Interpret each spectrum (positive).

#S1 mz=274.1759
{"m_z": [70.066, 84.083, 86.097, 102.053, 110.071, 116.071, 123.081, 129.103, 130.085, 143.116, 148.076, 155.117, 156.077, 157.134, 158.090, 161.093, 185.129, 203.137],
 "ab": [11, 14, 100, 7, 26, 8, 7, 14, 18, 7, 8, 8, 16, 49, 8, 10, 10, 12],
 "label": ["", "", "C5H12N+", "", "C5H8N3+", "C5H10NO2+", "C8H11O+", "C6H13N2O+", "C6H12NO2+", "", "C9H10NO+", "C8H15N2O+", "C6H10N3O2+", "C8H17N2O+", "", "C6H13N2O3+", "C9H17N2O2+ (C3H7NO2 lost)", ""]}
ID: Likely formula C12H23N3O4 ([M+H]+, ion C12H24N3O4+). Class: Polypeptides. Estimated probability 0.94. It comes off at 52 s.
Ranked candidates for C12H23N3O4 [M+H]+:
  0.15 Ile-Ala-Ala, CCC(C)C(N)C(=O)NC(C)C(=O)NC(C)C(=O)O
  0.11 Leu-Ala-Ala, CC(C)CC(N)C(=O)NC(C)C(=O)NC(C)C(=O)O
  0.74 not listed

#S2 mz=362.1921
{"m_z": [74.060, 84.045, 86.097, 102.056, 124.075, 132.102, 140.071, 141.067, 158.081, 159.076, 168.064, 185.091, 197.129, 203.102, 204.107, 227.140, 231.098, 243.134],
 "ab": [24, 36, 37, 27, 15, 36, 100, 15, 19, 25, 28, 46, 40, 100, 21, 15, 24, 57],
 "label": ["C3H8NO+", "C4H6NO+", "C5H12N+", "C4H8NO2+", "C7H10NO+", "C6H14NO2+", "C7H10NO2+", "C6H9N2O2+", "C7H12NO3+", "C6H11N2O3+", "", "C8H13N2O3+", "C10H17N2O2+", "C8H15N2O4+", "", "C11H19N2O3+", "C9H15N2O5+", "C11H19N2O4+"]}
ID: Likely formula C15H27N3O7 ([M+H]+, ion C15H28N3O7+). Estimated probability 0.93. It comes off at 110 s.
Ranked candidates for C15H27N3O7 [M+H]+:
  0.16 Thr-Glu-Leu, CC(C)CC(NC(=O)C(CCC(=O)O)NC(=O)C(N)C(C)O)C(=O)O
  0.14 Thr-Glu-Ile, CCC(C)C(NC(=O)C(CCC(=O)O)NC(=O)C(N)C(C)O)C(=O)O
  0.70 not listed

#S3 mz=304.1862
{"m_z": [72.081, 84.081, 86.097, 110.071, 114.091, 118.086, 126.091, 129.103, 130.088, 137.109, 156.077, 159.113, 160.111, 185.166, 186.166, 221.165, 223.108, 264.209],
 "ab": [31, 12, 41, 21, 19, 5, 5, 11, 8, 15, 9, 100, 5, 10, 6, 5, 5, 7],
 "label": ["C4H10N+", "C5H10N+", "C5H12N+", "C5H8N3+", "C6H12NO+", "C5H12NO2+", "C7H12NO+", "C6H13N2O+", "", "", "C6H10N3O2+", "C7H15N2O2+", "C11H14N+", "C10H21N2O+", "", "", "C11H15N2O3+ (C2H11NO2 lost)", ""]}
ID: Likely formula C13H25N3O5 ([M+H]+, ion C13H26N3O5+). Estimated probability 0.90. It comes off at 77 s.

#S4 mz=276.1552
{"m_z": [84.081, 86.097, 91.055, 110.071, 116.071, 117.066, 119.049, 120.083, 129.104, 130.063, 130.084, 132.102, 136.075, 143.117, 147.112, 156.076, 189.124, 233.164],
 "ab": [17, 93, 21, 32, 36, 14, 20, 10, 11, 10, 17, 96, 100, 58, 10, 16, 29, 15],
 "label": ["C5H10N+", "C5H12N+", "C7H7+", "C5H8N3+", "C5H10NO2+", "C4H9N2O2+", "C8H7O+", "", "", "", "", "C6H14NO2+", "C8H10NO+", "C7H15N2O+", "C6H15N2O2+", "C6H10N3O2+", "C8H17N2O3+ (C3H5NO2 lost)", ""]}
ID: Likely formula C11H21N3O5 ([M+H]+, ion C11H22N3O5+). Estimated probability 0.94. It comes off at 59 s.
Ranked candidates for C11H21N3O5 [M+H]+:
  0.11 Ser-Gly-Ile, CCC(C)C(NC(=O)CNC(=O)C(N)CO)C(=O)O
  0.08 Ser-Gly-Leu, CC(C)CC(NC(=O)CNC(=O)C(N)CO)C(=O)O
  0.81 not listed

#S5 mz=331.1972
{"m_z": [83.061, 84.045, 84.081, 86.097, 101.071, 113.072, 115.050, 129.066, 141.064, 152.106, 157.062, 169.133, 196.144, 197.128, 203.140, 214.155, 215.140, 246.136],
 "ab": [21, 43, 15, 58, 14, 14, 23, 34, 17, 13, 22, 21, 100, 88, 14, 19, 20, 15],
 "label": ["C4H7N2+", "C4H6NO+", "C5H10N+", "C5H12N+", "C4H9N2O+", "C5H9N2O+", "C4H7N2O2+", "C5H9N2O2+", "", "C9H14NO+", "", "C9H17N2O+", "C10H18N3O+", "C10H17N2O2+", "C9H19N2O3+", "C10H20N3O2+", "C10H19N2O3+", ""]}
ID: Likely formula C14H26N4O5 ([M+H]+, ion C14H27N4O5+). Estimated probability 0.92. It comes off at 49 s.
Ranked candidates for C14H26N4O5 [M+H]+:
  0.14 Gln-Leu-Ala, CC(C)CC(NC(=O)C(N)CCC(N)=O)C(=O)NC(C)C(=O)O
  0.04 Gln-Ile-Ala, CCC(C)C(NC(=O)C(N)CCC(N)=O)C(=O)NC(C)C(=O)O
  0.82 not listed

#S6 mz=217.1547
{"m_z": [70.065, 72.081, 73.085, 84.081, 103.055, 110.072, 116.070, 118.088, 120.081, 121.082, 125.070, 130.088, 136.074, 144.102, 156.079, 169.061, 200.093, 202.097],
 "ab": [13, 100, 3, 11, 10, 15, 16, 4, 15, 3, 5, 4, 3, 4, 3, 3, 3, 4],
 "label": ["C4H8N+", "C4H10N+", "", "C5H10N+", "C8H7+", "", "C5H10NO2+", "", "", "", "", "", "", "", "", "", "", ""]}
ID: Likely formula C10H20N2O3 ([M+H]+, ion C10H21N2O3+). Class: Carboxylic acids and derivatives. Estimated probability 0.94. It comes off at 32 s.

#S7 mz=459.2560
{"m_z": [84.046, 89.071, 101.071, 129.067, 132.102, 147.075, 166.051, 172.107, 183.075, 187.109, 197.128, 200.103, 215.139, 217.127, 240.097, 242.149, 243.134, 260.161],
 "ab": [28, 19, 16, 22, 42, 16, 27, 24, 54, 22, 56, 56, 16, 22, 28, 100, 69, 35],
 "label": ["C4H6NO+", "C3H9N2O+", "C4H9N2O+", "", "C6H14NO2+", "", "C8H8NO3+", "C7H14N3O2+", "", "C8H15N2O3+", "C10H17N2O2+", "C8H14N3O3+", "C10H19N2O3+", "", "C10H14N3O4+", "C11H20N3O3+", "", "C11H22N3O4+"]}
ID: Likely formula C19H34N6O7 ([M+H]+, ion C19H35N6O7+). Class: Polypeptides. Estimated probability 0.91. It comes off at 84 s.
Ranked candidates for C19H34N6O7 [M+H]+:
  0.15 CC(C)CC(NC(=O)C(CCC(N)=O)NC(=O)C(CCC(N)=O)NC(=O)C(C)N)C(=O)O (in silico)
  0.05 CCC(C)C(NC(=O)C(CCC(N)=O)NC(=O)C(CCC(N)=O)NC(=O)C(C)N)C(=O)O (in silico)
  0.80 not listed

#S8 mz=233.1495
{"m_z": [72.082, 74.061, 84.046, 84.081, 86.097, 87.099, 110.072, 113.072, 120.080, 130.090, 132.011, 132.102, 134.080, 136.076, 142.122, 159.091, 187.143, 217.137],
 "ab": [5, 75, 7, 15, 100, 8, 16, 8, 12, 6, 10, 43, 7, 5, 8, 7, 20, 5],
 "label": ["", "C3H8NO+", "", "C5H10N+", "C5H12N+", "", "", "C5H9N2O+", "", "", "", "C6H14NO2+", "C5H12NO3+ (C5H9NO lost)", "C8H10NO+ (C2H11NO3 lost)", "C8H16NO+ (C2H5NO3 lost)", "", "C9H19N2O2+ (CH2O2 lost)", ""]}
ID: Likely formula C10H20N2O4 ([M+H]+, ion C10H21N2O4+). Class: Carboxylic acids and derivatives. Estimated probability 0.97. It comes off at 42 s.
Ranked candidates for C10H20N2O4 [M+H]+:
  0.18 Thr-Ile, CCC(C)C(NC(=O)C(N)C(C)O)C(=O)O
  0.06 Threonylleucine, CC(C)CC(NC(=O)C(N)C(C)O)C(=O)O
  0.76 not listed

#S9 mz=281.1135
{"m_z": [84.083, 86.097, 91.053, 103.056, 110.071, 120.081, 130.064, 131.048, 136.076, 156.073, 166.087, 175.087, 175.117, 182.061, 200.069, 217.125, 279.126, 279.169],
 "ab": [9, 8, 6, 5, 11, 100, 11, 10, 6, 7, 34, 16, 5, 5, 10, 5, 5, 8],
 "label": ["", "C5H12N+", "", "", "", "", "C9H8N+", "C9H7O+", "C8H10NO+", "", "C9H12NO2+", "C10H11N2O+", "", "C12H8NO+ (CH9NO4 lost)", "C9H12O5+•", "", "", ""]}
ID: [M+H]+ of C13H16N2O5: Asp-Phe, NC(CC(=O)O)C(=O)NC(Cc1ccccc1)C(=O)O, or an isomer much like it. Class: Carboxylic acids and derivatives. Estimated probability 0.92. It comes off at 81 s.
Ranked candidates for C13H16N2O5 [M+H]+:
  0.92 Asp-Phe, NC(CC(=O)O)C(=O)NC(Cc1ccccc1)C(=O)O
  0.08 not listed

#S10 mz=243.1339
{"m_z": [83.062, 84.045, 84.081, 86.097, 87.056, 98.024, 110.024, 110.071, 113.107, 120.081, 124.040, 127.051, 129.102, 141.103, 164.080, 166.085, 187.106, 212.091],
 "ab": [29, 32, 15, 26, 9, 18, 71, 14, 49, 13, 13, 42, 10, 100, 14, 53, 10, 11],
 "label": ["", "C4H6NO+", "C5H10N+", "C5H12N+", "C3H7N2O+", "C4H4NO2+", "C5H4NO2+", "", "C6H13N2+", "", "C6H6NO2+", "C5H7N2O2+", "C6H13N2O+", "C7H13N2O+", "", "", "", "C10H14NO4+ (CH5N lost)"]}
ID: Ion formula C11H19N2O4+; adduct and structure open. Class: Carboxylic acids and derivatives. Estimated probability 0.96. It comes off at 42 s.

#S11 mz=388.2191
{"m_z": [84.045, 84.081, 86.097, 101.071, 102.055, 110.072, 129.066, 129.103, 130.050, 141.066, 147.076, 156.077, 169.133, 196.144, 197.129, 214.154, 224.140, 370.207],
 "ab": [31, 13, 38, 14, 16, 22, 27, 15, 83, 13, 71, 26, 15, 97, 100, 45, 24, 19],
 "label": ["C4H6NO+", "C5H10N+", "C5H12N+", "C4H9N2O+", "C4H8NO2+", "C5H8N3+", "C5H9N2O2+", "C6H13N2O+", "C5H8NO3+", "C6H9N2O2+", "C5H11N2O3+", "C6H10N3O2+", "C9H17N2O+", "C10H18N3O+", "C10H17N2O2+", "C10H20N3O2+", "C11H18N3O2+", "C16H28N5O5+ (H2O lost)"]}
ID: Likely formula C16H29N5O6 ([M+H]+, ion C16H30N5O6+). Estimated probability 0.97. It comes off at 29 s.
Ranked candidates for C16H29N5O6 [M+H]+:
  0.43 Gln-Leu-Gln, CC(C)CC(NC(=O)C(N)CCC(N)=O)C(=O)NC(CCC(N)=O)C(=O)O
  0.06 Gln-Ile-Gln, CCC(C)C(NC(=O)C(N)CCC(N)=O)C(=O)NC(CCC(N)=O)C(=O)O
  0.51 not listed

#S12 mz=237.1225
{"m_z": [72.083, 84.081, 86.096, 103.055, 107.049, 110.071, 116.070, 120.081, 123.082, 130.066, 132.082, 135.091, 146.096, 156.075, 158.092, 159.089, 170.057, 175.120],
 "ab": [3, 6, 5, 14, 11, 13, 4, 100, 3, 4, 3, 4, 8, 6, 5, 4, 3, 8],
 "label": ["", "C5H10N+", "C5H12N+", "C8H7+", "C7H7O+", "", "C5H10NO2+", "", "", "C9H8N+", "", "C8H11N2+", "C10H12N+ (C2H5NO3 lost)", "", "", "", "", ""]}
ID: Likely formula C12H16N2O3 ([M+H]+, ion C12H17N2O3+). Estimated probability 0.94. It comes off at 55 s.

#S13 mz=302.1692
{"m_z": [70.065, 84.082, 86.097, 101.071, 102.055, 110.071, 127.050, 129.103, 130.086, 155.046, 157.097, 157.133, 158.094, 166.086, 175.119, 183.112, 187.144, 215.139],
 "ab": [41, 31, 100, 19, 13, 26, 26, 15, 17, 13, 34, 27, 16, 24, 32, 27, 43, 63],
 "label": ["C4H8N+", "C5H10N+", "C5H12N+", "C4H9N2O+", "C4H8NO2+", "C5H8N3+", "C5H7N2O2+", "C6H13N2O+", "C6H12NO2+", "", "C7H13N2O2+", "C8H17N2O+", "", "C9H12NO2+", "", "C9H15N2O2+", "C9H19N2O2+", "C10H19N2O3+ (C3H5NO2 lost)"]}
ID: Likely formula C13H23N3O5 ([M+H]+, ion C13H24N3O5+). Estimated probability 0.93. It comes off at 42 s.

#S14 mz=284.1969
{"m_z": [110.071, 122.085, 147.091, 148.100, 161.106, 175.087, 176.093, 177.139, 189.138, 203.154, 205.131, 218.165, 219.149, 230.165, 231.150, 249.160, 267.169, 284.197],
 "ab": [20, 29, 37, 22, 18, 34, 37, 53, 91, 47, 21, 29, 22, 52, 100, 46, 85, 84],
 "label": ["C5H8N3+", "", "C9H11N2+", "C9H12N2+•", "", "", "", "C11H17N2+", "C12H17N2+ (C2H9NO3 lost)", "C13H19N2+ (CH7NO3 lost)", "", "C13H20N3+ (CH6O3 lost)", "C13H19N2O+ (CH7NO2 lost)", "C14H20N3+ (3 H2O lost)", "C14H19N2O+ (2 H2O + NH3 lost)", "C14H21N2O2+ (H2O + NH3 lost)", "C14H23N2O3+ (NH3 lost)", "C14H26N3O3+ (precursor)"]}
ID: Likely formula C14H25N3O3 ([M+H]+, ion C14H26N3O3+). Class: Diazines. Estimated probability 0.83. It comes off at 71 s.

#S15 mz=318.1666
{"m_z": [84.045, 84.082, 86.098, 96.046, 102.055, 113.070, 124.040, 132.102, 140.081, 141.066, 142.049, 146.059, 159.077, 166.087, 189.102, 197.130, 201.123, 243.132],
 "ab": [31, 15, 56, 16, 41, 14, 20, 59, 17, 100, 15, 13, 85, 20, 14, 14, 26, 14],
 "label": ["C4H6NO+", "C5H10N+", "", "", "C4H8NO2+", "C5H9N2O+", "C6H6NO2+", "C6H14NO2+", "", "C6H9N2O2+", "C6H8NO3+", "C9H8NO+", "C6H11N2O3+", "C9H12NO2+", "C11H13N2O+", "C10H17N2O2+", "C9H17N2O3+", "C11H19N2O4+ (C2H5NO2 lost)"]}
ID: Likely formula C13H23N3O6 ([M+H]+, ion C13H24N3O6+). Class: Carboxylic acids and derivatives. Estimated probability 0.97. It comes off at 73 s.
Ranked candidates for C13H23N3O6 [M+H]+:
  0.12 Gly-Glu-Leu, CC(C)CC(NC(=O)C(CCC(=O)O)NC(=O)CN)C(=O)O
  0.08 Gly-Glu-Ile, CCC(C)C(NC(=O)C(CCC(=O)O)NC(=O)CN)C(=O)O
  0.80 not listed

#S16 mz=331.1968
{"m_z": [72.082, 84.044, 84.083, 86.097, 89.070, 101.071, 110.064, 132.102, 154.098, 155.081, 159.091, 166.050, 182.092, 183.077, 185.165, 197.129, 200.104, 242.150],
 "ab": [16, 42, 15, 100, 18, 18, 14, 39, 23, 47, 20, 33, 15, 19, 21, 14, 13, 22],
 "label": ["", "C4H6NO+", "", "C5H12N+", "C3H9N2O+", "C4H9N2O+", "", "C6H14NO2+", "C7H12N3O+", "C7H11N2O2+", "C10H11N2+", "C8H8NO3+", "C8H12N3O2+", "C8H11N2O3+", "C10H21N2O+", "C10H17N2O2+", "C8H14N3O3+", "C11H20N3O3+ (C3H7NO2 lost)"]}
ID: Likely formula C14H26N4O5 ([M+H]+, ion C14H27N4O5+). Estimated probability 0.96. It comes off at 81 s.
Ranked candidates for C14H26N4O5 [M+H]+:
  0.11 Gln-Ala-Leu, CC(C)CC(NC(=O)C(C)NC(=O)C(N)CCC(N)=O)C(=O)O
  0.89 not listed

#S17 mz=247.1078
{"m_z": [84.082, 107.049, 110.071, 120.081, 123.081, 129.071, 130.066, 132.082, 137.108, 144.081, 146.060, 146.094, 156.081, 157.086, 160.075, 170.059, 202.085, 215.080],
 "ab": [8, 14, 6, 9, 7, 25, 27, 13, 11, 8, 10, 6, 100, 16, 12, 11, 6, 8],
 "label": ["", "C7H7O+", "", "", "C8H11O+", "C10H9+", "C9H8N+", "", "", "C10H10N+", "C9H8NO+", "", "C11H10N+ (C2H5NO3 lost)", "", "C10H10NO+ (C3H5NO2 lost)", "C11H8NO+ (C2H7NO2 lost)", "C12H12NO2+ (CH3NO lost)", ""]}
ID: Likely formula C13H14N2O3 ([M+H]+, ion C13H15N2O3+). Estimated probability 0.94. It comes off at 115 s.
Ranked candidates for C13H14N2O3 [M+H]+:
  0.38 O=C(O)C1Cc2c([nH]c3ccccc23)C(CO)N1
  0.04 3-(2-acetyl-1H-indol-3-yl)-2-aminopropanoic acid, CC(=O)c1[nH]c2ccccc2c1CC(N)C(=O)O
  0.03 3-(3-acetylindol-3-yl)-2-aminopropanoic acid, CC(=O)C1(CC(N)C(=O)O)C=Nc2ccccc21
  0.55 not listed

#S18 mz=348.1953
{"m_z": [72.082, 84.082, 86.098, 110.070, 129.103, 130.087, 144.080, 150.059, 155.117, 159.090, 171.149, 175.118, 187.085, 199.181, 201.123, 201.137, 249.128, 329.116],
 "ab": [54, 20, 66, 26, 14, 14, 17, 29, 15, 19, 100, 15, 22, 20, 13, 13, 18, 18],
 "label": ["C4H10N+", "C5H10N+", "", "C5H8N3+", "C6H13N2O+", "C6H12NO2+", "C10H10N+", "C5H12NO2S+", "C8H15N2O+", "", "C9H19N2O+", "", "C11H11N2O+", "C11H23N2O+", "C9H17N2O3+", "", "C10H21N2O3S+ (C5H9NO lost)", ""]}
ID: Likely formula C15H29N3O4S ([M+H]+, ion C15H30N3O4S+). Estimated probability 0.94. It comes off at 151 s.
Ranked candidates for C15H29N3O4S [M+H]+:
  0.47 Val-Val-Met, CSCCC(NC(=O)C(NC(=O)C(N)C(C)C)C(C)C)C(=O)O
  0.53 not listed

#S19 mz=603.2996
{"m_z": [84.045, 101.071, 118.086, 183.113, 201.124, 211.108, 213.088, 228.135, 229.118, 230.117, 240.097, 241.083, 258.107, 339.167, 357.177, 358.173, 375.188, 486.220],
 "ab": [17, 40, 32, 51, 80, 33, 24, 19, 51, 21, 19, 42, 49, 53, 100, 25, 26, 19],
 "label": ["C4H6NO+", "C4H9N2O+", "C5H12NO2+", "C9H15N2O2+", "C9H17N2O3+", "C10H15N2O3+", "", "", "", "C14H16NO2+", "C10H14N3O4+", "", "C10H16N3O5+", "", "", "", "", "C20H32N5O9+"]}
ID: Likely formula C25H42N6O11 ([M+H]+, ion C25H43N6O11+). Class: Carboxylic acids and derivatives. Estimated probability 0.96. It comes off at 140 s.
Ranked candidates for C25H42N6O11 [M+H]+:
  0.12 CC(C)C(NC(=O)C(CCC(=O)O)NC(=O)C(CCC(N)=O)NC(=O)C(NC(=O)C(N)CCC(=O)O)C(C)C)C(=O)O (in silico)
  0.88 not listed

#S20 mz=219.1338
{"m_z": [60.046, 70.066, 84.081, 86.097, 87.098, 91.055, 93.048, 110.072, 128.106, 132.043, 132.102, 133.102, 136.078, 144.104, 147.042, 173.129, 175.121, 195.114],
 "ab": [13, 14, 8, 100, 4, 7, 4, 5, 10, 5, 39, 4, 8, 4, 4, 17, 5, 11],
 "label": ["", "C4H8N+", "C5H10N+", "C5H12N+", "", "C7H7+", "", "", "C7H14NO+ (C2H5NO3 lost)", "", "C6H14NO2+ (C3H5NO2 lost)", "", "", "", "", "C8H17N2O2+ (CH2O2 lost)", "", ""]}
ID: Likely formula C9H18N2O4 ([M+H]+, ion C9H19N2O4+). Class: Carboxylic acids and derivatives. Estimated probability 0.95. It comes off at 40 s.
Ranked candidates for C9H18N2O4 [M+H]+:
  0.30 Serylleucine, CC(C)CC(NC(=O)C(N)CO)C(=O)O
  0.06 Ser-Ile, CCC(C)C(NC(=O)C(N)CO)C(=O)O
  0.64 not listed

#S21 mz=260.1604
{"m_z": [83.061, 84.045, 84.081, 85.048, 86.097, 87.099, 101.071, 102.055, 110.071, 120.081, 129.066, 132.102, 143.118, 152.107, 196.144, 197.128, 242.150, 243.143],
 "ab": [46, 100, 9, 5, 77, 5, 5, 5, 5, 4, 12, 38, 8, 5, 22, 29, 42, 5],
 "label": ["C4H7N2+", "C4H6NO+", "C5H10N+", "", "C5H12N+", "", "C4H9N2O+", "C4H8NO2+", "C5H8N3+", "", "C5H9N2O2+", "C6H14NO2+", "C7H15N2O+", "C9H14NO+", "C10H18N3O+ (CH2O2 + H2O lost)", "C10H17N2O2+ (CH5NO2 lost)", "C11H20N3O3+ (H2O lost)", ""]}
ID: Likely formula C11H21N3O4 ([M+H]+, ion C11H22N3O4+). Class: Carboxylic acids and derivatives. Estimated probability 0.95. It comes off at 43 s.
Ranked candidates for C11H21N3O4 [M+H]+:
  0.10 Gln-Ile, CCC(C)C(NC(=O)C(N)CCC(N)=O)C(=O)O
  0.06 Gln-Leu, CC(C)CC(NC(=O)C(N)CCC(N)=O)C(=O)O
  0.84 not listed

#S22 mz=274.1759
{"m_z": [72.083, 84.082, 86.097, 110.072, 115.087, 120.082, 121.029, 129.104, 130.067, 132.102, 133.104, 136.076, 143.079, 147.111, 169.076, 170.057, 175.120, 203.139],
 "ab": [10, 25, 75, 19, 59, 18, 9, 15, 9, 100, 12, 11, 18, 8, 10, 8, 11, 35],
 "label": ["", "", "C5H12N+", "C5H8N3+", "C5H11N2O+", "", "C7H5O2+", "", "", "C6H14NO2+", "", "C8H10NO+", "", "", "", "", "", "C9H19N2O3+ (C3H5NO lost)"]}
ID: Likely formula C12H23N3O4 ([M+H]+, ion C12H24N3O4+). Estimated probability 0.94. It comes off at 82 s.

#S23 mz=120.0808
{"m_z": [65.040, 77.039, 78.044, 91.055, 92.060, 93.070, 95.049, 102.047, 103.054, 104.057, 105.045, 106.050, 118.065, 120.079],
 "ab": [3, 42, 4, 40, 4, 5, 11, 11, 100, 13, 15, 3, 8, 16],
 "label": ["", "C6H5+ (C2H5N lost)", "", "C7H7+ (CH3N lost)", "", "C7H9+ (HCN lost)", "", "C8H6+•", "C8H7+ (NH3 lost)", "", "", "", "", ""]}
ID: Ion formula C8H10N+; adduct and structure open. Possibly formed in the source. Estimated probability 1.00. It comes off at 35 s.

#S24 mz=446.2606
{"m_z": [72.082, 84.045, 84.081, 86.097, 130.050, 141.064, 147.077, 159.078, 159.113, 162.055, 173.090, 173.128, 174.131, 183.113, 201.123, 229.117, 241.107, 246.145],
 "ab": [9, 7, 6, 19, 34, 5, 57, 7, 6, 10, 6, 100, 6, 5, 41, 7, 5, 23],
 "label": ["C4H10N+", "C4H6NO+", "C5H10N+", "C5H12N+", "C5H8NO3+", "", "C5H11N2O3+", "", "C7H15N2O2+", "C9H8NO2+", "", "C8H17N2O2+", "", "C9H15N2O2+", "C9H17N2O3+", "", "", "C10H20N3O4+"]}
ID: Likely formula C19H35N5O7 ([M+H]+, ion C19H36N5O7+). Estimated probability 0.92. It comes off at 139 s.

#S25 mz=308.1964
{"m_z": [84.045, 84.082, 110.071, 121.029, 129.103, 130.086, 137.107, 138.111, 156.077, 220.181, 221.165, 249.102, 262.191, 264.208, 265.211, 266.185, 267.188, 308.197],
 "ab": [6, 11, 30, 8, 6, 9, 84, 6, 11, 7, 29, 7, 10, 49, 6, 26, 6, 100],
 "label": ["C4H6NO+", "C5H10N+", "C5H8N3+", "C7H5O2+", "C6H13N2O+", "C6H12NO2+", "C8H13N2+", "", "C6H10N3O2+", "C13H22N3+ (C3H4O3 lost)", "C13H21N2O+ (C3H5NO2 lost)", "", "C15H24N3O+ (CH2O2 lost)", "C15H26N3O+ (CO2 lost)", "", "C14H24N3O2+ (C2H2O lost)", "", "C16H26N3O3+ (precursor)"]}
ID: Likely formula C16H25N3O3 ([M+H]+, ion C16H26N3O3+). Estimated probability 0.86. It comes off at 79 s.

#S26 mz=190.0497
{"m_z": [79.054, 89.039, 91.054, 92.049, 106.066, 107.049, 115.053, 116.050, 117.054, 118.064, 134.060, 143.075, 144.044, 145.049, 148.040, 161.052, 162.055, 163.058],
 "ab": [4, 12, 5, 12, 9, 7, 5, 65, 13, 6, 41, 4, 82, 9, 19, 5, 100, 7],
 "label": ["", "C7H5+", "C7H7+ (C3HNO3 lost)", "C6H6N+ (C4H2O3 lost)", "C7H8N+ (C3O3 lost)", "C7H7O+ (C3HNO2 lost)", "", "C8H6N+ (C2H2O3 lost)", "", "C8H8N+ (C2O3 lost)", "C8H8NO+ (C2O2 lost)", "", "C9H6NO+ (CH2O2 lost)", "", "C8H6NO2+ (C2H2O lost)", "", "C9H8NO2+ (CO lost)", ""]}
ID: Ion formula C10H8NO3+; adduct and structure open. Estimated probability 1.00. It comes off at 133 s.

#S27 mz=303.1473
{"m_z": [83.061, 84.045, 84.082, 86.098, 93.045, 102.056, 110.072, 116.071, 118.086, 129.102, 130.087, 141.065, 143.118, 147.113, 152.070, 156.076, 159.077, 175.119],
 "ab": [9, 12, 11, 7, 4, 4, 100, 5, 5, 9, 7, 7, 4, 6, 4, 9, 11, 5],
 "label": ["C4H7N2+", "C4H6NO+", "C5H10N+", "", "C5H5N2+", "", "C5H8N3+", "C5H10NO2+", "C5H12NO2+", "C6H13N2O+", "C6H12NO2+", "C6H9N2O2+", "", "", "", "C6H10N3O2+", "C6H11N2O3+", ""]}
ID: Likely formula C15H18N4O3 ([M+H]+, ion C15H19N4O3+). Class: Carboxylic acids and derivatives. Estimated probability 0.95. It comes off at 32 s.
Ranked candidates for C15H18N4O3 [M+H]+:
  0.47 Histidinyl-Phenylalanine, NC(Cc1cnc[nH]1)C(=O)NC(Cc1ccccc1)C(=O)O
  0.53 not listed

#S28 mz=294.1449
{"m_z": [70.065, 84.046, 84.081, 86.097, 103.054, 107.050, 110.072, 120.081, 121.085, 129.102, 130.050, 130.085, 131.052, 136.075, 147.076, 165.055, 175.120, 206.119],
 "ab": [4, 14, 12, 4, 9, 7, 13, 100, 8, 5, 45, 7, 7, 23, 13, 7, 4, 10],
 "label": ["", "", "", "", "", "", "", "", "", "C6H13N2O+", "C5H8NO3+", "", "", "C8H10NO+", "C5H11N2O3+", "", "", ""]}
ID: Tentative: Phe-Gln (C14H19N3O4, [M+H]+), NC(=O)CCC(NC(=O)C(N)Cc1ccccc1)C(=O)O, or a close isomer. Class: Organic acids and derivatives / Carboxylic acids and derivatives. It comes off at 37 s.

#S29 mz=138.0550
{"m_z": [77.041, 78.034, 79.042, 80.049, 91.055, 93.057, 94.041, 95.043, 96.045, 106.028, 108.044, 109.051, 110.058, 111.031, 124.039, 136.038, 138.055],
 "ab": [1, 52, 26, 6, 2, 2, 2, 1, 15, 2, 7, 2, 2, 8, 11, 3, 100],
 "label": ["", "C5H4N+ (C2H4O2 lost)", "C5H5N+•", "C5H6N+ (C2H2O2 lost)", "", "", "", "", "", "C6H4NO+ (CH4O lost)", "C6H6NO+ (CH2O lost)", "", "", "", "C6H6NO2+ (CH2 lost)", "", "C7H8NO2+ (precursor)"]}
ID: Tentative: Methyl nicotinate (C7H7NO2, [M+H]+), COC(=O)c1cccnc1, or a close isomer. Belongs to Organoheterocyclic compounds / Pyridines and derivatives. It comes off at 92 s.

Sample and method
Sample origin: Mus musculus
Instrument: maXis
Preparation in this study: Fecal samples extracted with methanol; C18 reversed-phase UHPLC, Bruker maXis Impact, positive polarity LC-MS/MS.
Material: feces
Method: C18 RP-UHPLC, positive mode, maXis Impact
Extract: methanol
Data set: SEED Mouse Fecal
MassIVE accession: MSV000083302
